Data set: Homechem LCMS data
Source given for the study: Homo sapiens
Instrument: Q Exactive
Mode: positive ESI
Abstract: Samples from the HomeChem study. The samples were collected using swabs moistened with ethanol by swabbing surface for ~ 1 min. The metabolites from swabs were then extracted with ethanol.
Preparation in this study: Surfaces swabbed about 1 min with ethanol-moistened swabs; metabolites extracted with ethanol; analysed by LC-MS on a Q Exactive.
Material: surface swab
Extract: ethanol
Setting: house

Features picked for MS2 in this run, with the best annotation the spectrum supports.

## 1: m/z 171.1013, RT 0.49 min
79.054 <25>(C6H7+) 81.033 <44>(C5H5O+) 81.070 <32>(C6H9+) 83.049 <19>(C5H7O+) 83.086 <9>(C6H11+) 85.065 <12>(C5H9O+) 89.071 <9> 93.070 <16>(C7H9+) 95.049 <40>(C6H7O+) 97.028 <9>(C5H5O2+)
97.065 <30>(C6H9O+) 97.101 <31>(C7H13+) 101.035 <25> 107.049 <10>(C7H7O+) 107.085 <53>(C8H11+) 109.065 <57>(C7H9O+) 110.975 <9> 111.044 <40>(C6H7O2+) 111.080 <48>(C7H11O+) 113.059 <13>(C6H9O2+)
125.060 <76>(C7H9O2+) 125.096 <68> 127.006 <12> 128.985 <13> 135.044 <11> 135.080 <20> 139.039 <28> 139.072 <21> 143.033 <7> 143.069 <7>
143.106 <100>(C8H15O2+) 146.997 <13> 153.054 <13> 153.065 <10> 153.091 <68>(C9H13O2+) 171.100 <48>(precursor)
Interpretation: Composition C9H15O3+; not identified further. Confidence 0.99.

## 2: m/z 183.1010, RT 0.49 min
79.054 <5>(C6H7+) 81.070 <12>(C6H9+) 83.049 <4>(C5H7O+) 91.054 <6>(C7H7+) 93.070 <11>(C7H9+) 95.049 <100>(C6H7O+) 95.085 <18>(C7H11+) 97.065 <14>(C6H9O+) 99.044 <21>(C5H7O2+) 99.080 <5>(C6H11O+)
105.070 <9>(C8H9+) 107.049 <3> 107.086 <3> 109.065 <22>(C7H9O+) 109.101 <8>(C8H13+) 111.080 <6>(C7H11O+) 113.059 <3> 119.085 <9>(C9H11+) 121.065 <3> 123.044 <40>(C7H7O2+)
123.080 <48>(C8H11O+) 125.060 <20>(C7H9O2+) 127.039 <3> 127.075 <4>(C7H11O2+) 137.060 <19>(C8H9O2+) 137.096 <22>(C9H13O+) 140.047 <9> 141.055 <4>(C7H9O3+) 141.091 <3> 147.080 <14>(C10H11O+)
153.090 <3> 155.070 <16>(C8H11O3+) 155.106 <3> 165.054 <7> 165.091 <35>(C10H13O2+) 183.100 <38>(precursor)
Interpretation: Likely formula C10H14O3 ([M+H]+, ion C10H15O3+). Confidence 0.84.

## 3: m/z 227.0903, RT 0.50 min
91.054 <2> 93.070 <3> 95.049 <3> 103.054 <4> 107.049 <3> 116.070 <3> 121.065 <10>(C8H9O+) 123.044 <3> 131.049 <5>(C9H7O+) 137.060 <7>(C8H9O2+)
140.046 <4> 149.059 <15>(C9H9O2+) 155.070 <2> 159.044 <5>(C10H7O2+) 167.070 <100>(C9H11O3+) 177.054 <28>(C10H9O3+) 181.049 <3> 209.079 <4> 209.093 <4> 227.088 <12>
Interpretation: Likely formula C11H14O5 ([M+H]+, ion C11H15O5+). Confidence 0.96.

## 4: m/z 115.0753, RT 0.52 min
83.013 <4> 83.049 <3> 85.028 <3> 85.065 <6>(C5H9O+) 87.008 <5> 87.044 <21>(C4H7O2+) 88.968 <5> 90.947 <16> 91.948 <14> 97.028 <17>
97.065 <100>(C6H9O+) 98.060 <8> 115.075 <27>(precursor)
Interpretation: Likely formula C6H10O2 ([M+H]+, ion C6H11O2+). Confidence 0.97.
Structure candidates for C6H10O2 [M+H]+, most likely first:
3-hexenoic acid, CCC=CCC(=O)O, p=0.07
Adipaldehyde, O=CCCCCC=O, p=0.06
4-methyl-2-oxopentanal, CC(C)CC(=O)C=O, p=0.05
2,3-hexanedione, CCCC(=O)C(C)=O, p=0.05
Hexane-2,5-dione, CC(=O)CCC(C)=O, p=0.04
other, p=0.73

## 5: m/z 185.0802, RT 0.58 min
79.054 <37>(C6H7+) 81.034 <19>(C5H5O+) 81.070 <12>(C6H9+) 83.049 <10>(C5H7O+) 85.028 <77>(C4H5O2+) 85.065 <11>(C5H9O+) 93.070 <38>(C7H9+) 95.049 <21>(C6H7O+) 95.085 <11>(C7H11+) 97.065 <32>(C6H9O+)
99.044 <10>(C5H7O2+) 101.023 <14>(C4H5O3+) 105.070 <8>(C8H9+) 107.049 <39>(C7H7O+) 107.085 <12>(C8H11+) 109.065 <11>(C7H9O+) 111.044 <13>(C6H7O2+) 111.080 <42>(C7H11O+) 113.035 <11> 121.065 <100>(C8H9O+)
121.101 <10> 123.044 <7>(C7H7O2+) 125.059 <94>(C7H9O2+) 126.091 <15> 139.039 <10>(C7H7O3+) 139.075 <45>(C8H11O2+) 141.054 <12>(C7H9O3+) 143.070 <12>(C7H11O3+) 149.059 <50>(C9H9O2+) 149.096 <8>
153.055 <70>(C8H9O3+) 154.062 <23>(C8H10O3+•) 157.060 <10> 167.070 <40>(C9H11O3+) 167.107 <17> 185.079 <93>(precursor)
Interpretation: Best ion formula, uncertain: C9H13O4+. Confidence 0.73.

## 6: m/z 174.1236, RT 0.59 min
86.060 <9>(C4H8NO+) 87.044 <72>(C4H7O2+) 115.075 <100>(C6H11O2+) 128.082 <7>(C5H10N3O+) 128.107 <3> 132.102 <6>(C6H14NO2+) 146.092 <3> 157.097 <2> 174.124 <78>(precursor)
Interpretation: Likely formula C7H15N3O2 ([M+H]+, ion C7H16N3O2+). Class: Carboxylic acids and derivatives. Confidence 0.99.
Structure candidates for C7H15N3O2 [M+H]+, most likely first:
ethyl 4-(diaminomethylideneamino)butanoate, CCOC(=O)CCCNC(=N)N (in silico), p=0.17
other, p=0.83

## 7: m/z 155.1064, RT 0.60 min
79.054 <6>(C6H7+) 81.034 <2> 81.070 <11>(C6H9+) 83.049 <2> 85.028 <3> 85.065 <16>(C5H9O+) 90.948 <3> 91.054 <2> 93.070 <11>(C7H9+) 95.049 <22>(C6H7O+)
95.085 <37>(C7H11+) 97.028 <2> 97.065 <80>(C6H9O+) 99.044 <48>(C5H7O2+) 99.092 <2> 107.085 <4>(C8H11+) 109.065 <26>(C7H9O+) 109.101 <11>(C8H13+) 111.044 <5>(C6H7O2+) 111.080 <3>
113.060 <3> 113.096 <4>(C7H13O+) 113.964 <13> 119.086 <4>(C9H11+) 123.044 <2> 125.096 <3> 127.075 <4>(C7H11O2+) 131.974 <6> 137.023 <5> 137.060 <7>
137.096 <17>(C9H13O+) 140.047 <2> 155.106 <100>(precursor)
Interpretation: Likely formula C9H14O2 ([M+H]+, ion C9H15O2+). Confidence 0.85.

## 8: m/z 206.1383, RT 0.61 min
76.076 <100>(C3H10NO+) 84.045 <4>(C4H6NO+) 85.065 <9>(C5H9O+) 95.049 <7>(C6H7O+) 102.055 <27>(C4H8NO2+ (piece *C(=O)NCCCO)) 103.075 <7>(C5H11O2+ (piece *C(O)C(C)(C)CO)) 113.060 <3>(C6H9O2+) 142.122 <2>(C8H16NO+) 148.075 <3> 152.107 <4>(C9H14NO+)
153.091 <3> 170.117 <22>(C9H16NO2+) 178.049 <13> 188.128 <51>(C9H18NO3+) 206.138 <73>(precursor)
Interpretation: Neutral formula C9H19NO4 ([M+H]+); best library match Dexpanthenol, SMILES CC(C)(CO)C(O)C(=O)NCCCO. No standard was run, so an isomer is possible. Belongs to Lipids and lipid-like molecules > Fatty Acyls.

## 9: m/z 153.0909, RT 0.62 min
79.054 <10>(C6H7+) 81.070 <10>(C6H9+) 83.049 <7>(C5H7O+) 83.086 <3> 91.054 <6>(C7H7+) 93.033 <3> 93.070 <20>(C7H9+) 95.049 <40>(C6H7O+) 97.028 <4>(C5H5O2+) 97.040 <2>
97.065 <5>(C6H9O+) 99.044 <8>(C5H7O2+) 105.070 <2> 107.049 <10>(C7H7O+) 107.085 <19>(C8H11+) 109.065 <20>(C7H9O+) 109.101 <2> 111.044 <12>(C6H7O2+) 111.080 <100>(C7H11O+) 117.070 <2>
123.080 <5>(C8H11O+) 125.060 <9>(C7H9O2+) 125.071 <6> 125.096 <9> 135.044 <5> 135.080 <18> 153.091 <72>(precursor)
Interpretation: Composition C9H13O2+; not identified further. Confidence 1.00.

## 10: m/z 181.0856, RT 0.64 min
79.054 <10>(C6H7+) 81.034 <3> 83.049 <3>(C5H7O+) 85.028 <3> 91.054 <8> 93.070 <22>(C7H9+) 95.049 <23>(C6H7O+) 95.085 <3> 97.028 <4> 97.065 <7>(C6H9O+)
99.044 <45> 105.070 <2> 107.049 <8>(C7H7O+) 107.085 <21>(C8H11+) 109.065 <8> 109.101 <2>(C8H13+) 111.044 <7>(C6H7O2+) 111.080 <10>(C7H11O+) 117.070 <11> 121.065 <37>(C8H9O+)
121.101 <6> 123.044 <17>(C7H7O2+) 123.080 <3>(C8H11O+) 125.060 <3>(C7H9O2+) 135.044 <3>(C8H7O2+) 135.080 <100> 137.059 <5>(C8H9O2+) 138.066 <4> 139.075 <30>(C8H11O2+) 145.065 <4>
149.059 <2> 153.054 <3>(C8H9O3+) 153.091 <5>(C9H13O2+) 163.075 <66>(C10H11O2+) 163.112 <5> 181.086 <91>(precursor)
Interpretation: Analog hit: 3,4-dihydroxyphenylglycol | OCC(O)c1ccc(O)c(O)c1 | [M+H-H2O]+ | delta +28.0313 | +C2H4. (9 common, 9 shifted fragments) Ion formula C10H13O3+. The link is tentative.

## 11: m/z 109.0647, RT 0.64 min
79.054 <44>(C6H7+) 81.034 <15>(C5H5O+) 81.070 <49>(C6H9+) 91.054 <3>(C7H7+) 94.041 <3> 95.049 <2>(C6H7O+) 107.049 <1> 109.065 <100>(precursor)
Interpretation: Composition C7H9O+; not identified further. Confidence 1.00.

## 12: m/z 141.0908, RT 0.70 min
79.054 <2> 81.070 <7>(C6H9+) 85.028 <2> 95.049 <18>(C6H7O+) 95.085 <16>(C7H11+) 97.028 <2> 97.065 <100>(C6H9O+) 99.044 <12>(C5H7O2+) 99.080 <2> 113.060 <7>(C6H9O2+)
113.096 <2> 123.044 <3> 123.080 <8>(C8H11O+) 141.091 <14>(precursor)
Interpretation: Composition C8H13O2+; not identified further. Confidence 1.00.

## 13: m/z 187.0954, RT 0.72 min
79.054 <5>(C6H7+) 81.070 <59>(C6H9+) 83.049 <3> 85.065 <15>(C5H9O+) 95.049 <4> 95.085 <16>(C7H11+) 97.065 <10>(C6H9O+) 98.096 <3> 99.044 <4> 99.080 <49>(C6H11O+)
100.906 <3> 109.065 <33>(C7H9O+) 111.044 <5>(C6H7O2+) 113.059 <4>(C6H9O2+) 113.096 <5>(C7H13O+) 123.080 <31>(C8H11O+) 125.096 <3> 126.091 <12> 127.075 <33>(C7H11O2+) 129.055 <9>(C6H9O3+)
141.091 <100>(C8H13O2+) 144.025 <4> 144.102 <3> 151.075 <10>(C9H11O2+) 159.081 <4> 169.016 <5> 169.062 <3> 169.086 <25>(C9H13O3+) 175.920 <2> 187.096 <12>(precursor)
Interpretation: Likely formula C9H14O4 ([M+H]+, ion C9H15O4+). Confidence 0.96.

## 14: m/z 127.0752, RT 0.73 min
79.054 <26>(C6H7+) 81.034 <28>(C5H5O+) 81.070 <100>(C6H9+) 83.049 <25>(C5H7O+) 85.028 <70>(C4H5O2+) 85.051 <7> 85.065 <28>(C5H9O+) 97.065 <3> 99.044 <8>(C5H7O2+) 99.080 <38>(C6H11O+)
109.028 <29> 109.065 <63>(C7H9O+) 109.101 <5> 127.074 <83>(precursor)
Interpretation: Composition C7H11O2+; not identified further. Confidence 1.00.

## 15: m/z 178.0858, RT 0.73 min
90.066 <1> 91.054 <1>(C7H7+) 112.019 <1> 119.049 <6>(C8H7O+) 131.078 <1> 134.060 <1>(C8H8NO+) 136.075 <11>(C8H10NO+) 150.091 <2>(C9H12NO+) 160.075 <7>(C10H10NO+) 160.112 <1>
163.063 <4>(C9H9NO2+•) 178.086 <100>(precursor)
Interpretation: Likely formula C10H11NO2 ([M+H]+, ion C10H12NO2+). Confidence 0.90.
Structure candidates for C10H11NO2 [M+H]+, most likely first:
5-Hydroxytryptophol, OCCc1c[nH]c2ccc(O)cc12, p=0.14
other, p=0.86

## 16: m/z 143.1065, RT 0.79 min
79.054 <8>(C6H7+) 81.070 <10>(C6H9+) 83.049 <22>(C5H7O+) 83.086 <20>(C6H11+) 85.065 <87>(C5H9O+) 91.054 <3> 97.065 <7>(C6H9O+) 97.101 <40>(C7H13+) 105.070 <2> 107.085 <100>(C8H11+)
111.044 <4> 125.096 <73> 143.106 <36>(precursor)
Interpretation: Likely formula C8H14O2 ([M+H]+, ion C8H15O2+). Confidence 0.80.

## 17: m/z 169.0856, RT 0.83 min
79.054 <5>(C6H7+) 81.070 <39>(C6H9+) 83.049 <3> 85.028 <3> 85.065 <3> 91.054 <2> 93.070 <4> 95.049 <8>(C6H7O+) 95.085 <30>(C7H11+) 97.065 <17>(C6H9O+)
99.044 <32>(C5H7O2+) 99.080 <33>(C6H11O+) 105.070 <6>(C8H9+) 107.085 <4> 109.028 <5>(C6H5O2+) 109.065 <93>(C7H9O+) 109.101 <2> 111.044 <29>(C6H7O2+) 111.080 <12>(C7H11O+) 113.096 <3>
123.044 <2> 123.080 <70>(C8H11O+) 125.059 <6>(C7H9O2+) 126.031 <3> 127.039 <2> 127.075 <16>(C7H11O2+) 133.065 <5>(C9H9O+) 141.054 <14>(C7H9O3+) 141.091 <100>(C8H13O2+) 151.039 <3>
151.075 <43>(C9H11O2+) 169.086 <50>(precursor)
Interpretation: Composition C9H13O3+; not identified further. Confidence 1.00.

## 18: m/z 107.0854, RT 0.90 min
79.054 <60>(C6H7+) 91.054 <100>(C7H7+) 92.062 <3> 95.049 <5> 105.070 <42> 107.085 <91>(precursor)
Interpretation: Composition C8H11+; not identified further. Confidence 1.00.
